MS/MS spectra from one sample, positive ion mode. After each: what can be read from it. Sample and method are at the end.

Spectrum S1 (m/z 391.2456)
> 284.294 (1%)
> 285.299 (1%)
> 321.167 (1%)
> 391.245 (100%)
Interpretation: Ion formula C21H36NaO5+; adduct and structure open. Confidence 0.93. CE 27.5.
Peaks:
- 391.245 C21H36NaO5+ (precursor)
- 321.167 C16H26NaO5+ (loss of C5H10)

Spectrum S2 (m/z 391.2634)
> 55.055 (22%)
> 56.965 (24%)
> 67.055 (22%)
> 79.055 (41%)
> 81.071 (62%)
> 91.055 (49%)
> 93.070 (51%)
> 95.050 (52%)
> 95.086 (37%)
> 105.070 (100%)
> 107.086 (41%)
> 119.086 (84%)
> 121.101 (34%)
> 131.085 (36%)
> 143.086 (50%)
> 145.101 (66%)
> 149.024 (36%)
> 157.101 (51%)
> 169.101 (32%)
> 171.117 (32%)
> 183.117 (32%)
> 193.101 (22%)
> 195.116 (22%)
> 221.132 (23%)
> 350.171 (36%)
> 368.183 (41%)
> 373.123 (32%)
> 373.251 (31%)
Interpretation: Ion formula probably C27H35O2+. Confidence 0.81. CE 27.5.
Peaks:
- 193.101 C15H13+
- 183.117 C14H15+
- 171.117 C13H15+
- 169.101 C13H13+
- 157.101 C12H13+
- 145.101 C11H13+
- 143.086 C11H11+
- 131.085 C10H11+
- 121.101 C9H13+
- 119.086 C9H11+
- 107.086 C8H11+
- 105.070 C8H9+
- 95.086 C7H11+
- 95.050 C6H7O+
- 93.070 C7H9+
- 91.055 C7H7+
- 81.071 C6H9+
- 79.055 C6H7+
- 67.055 C5H7+
- 55.055 C4H7+

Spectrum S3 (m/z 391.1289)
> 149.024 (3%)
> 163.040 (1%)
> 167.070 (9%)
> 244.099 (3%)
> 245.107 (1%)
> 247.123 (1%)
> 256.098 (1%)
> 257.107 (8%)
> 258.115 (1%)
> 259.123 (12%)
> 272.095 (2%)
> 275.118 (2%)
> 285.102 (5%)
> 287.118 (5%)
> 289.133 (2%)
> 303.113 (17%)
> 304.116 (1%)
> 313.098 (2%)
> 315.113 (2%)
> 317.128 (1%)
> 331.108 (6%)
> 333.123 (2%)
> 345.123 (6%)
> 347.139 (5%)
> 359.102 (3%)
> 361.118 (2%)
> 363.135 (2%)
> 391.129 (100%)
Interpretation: Ion C22H19N2O5+, likely [M+H]+ of C22H18N2O5; structure open. Likely class: Camptothecins. Confidence 0.93. CE 27.5.
Peaks:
- 391.129 C22H19N2O5+ (precursor)
- 363.135 C21H19N2O4+ (loss of CO)
- 361.118 C21H17N2O4+ (loss of CH2O)
- 347.139 C21H19N2O3+ (loss of CO2)
- 345.123 C21H17N2O3+ (loss of CH2O2)
- 331.108 C20H15N2O3+ (loss of C2H4O2)
- 317.128 C20H17N2O2+ (loss of C2H2O3)
- 315.113 C20H15N2O2+ (loss of C2H4O3)
- 313.098 C20H13N2O2+ (loss of C2H6O3)
- 303.113 C19H15N2O2+ (loss of C3H4O3)
- 287.118 C19H15N2O+
- 285.102 C19H13N2O+
- 275.118 C18H15N2O+
- 272.095 C18H12N2O+•
- 259.123 C18H15N2+
- 257.107 C18H13N2+
- 247.123 C17H15N2+
- 245.107 C17H13N2+
- 244.099 C17H12N2+•
- 167.070 C9H11O3+
- 163.040 C9H7O3+
- 149.024 C8H5O3+
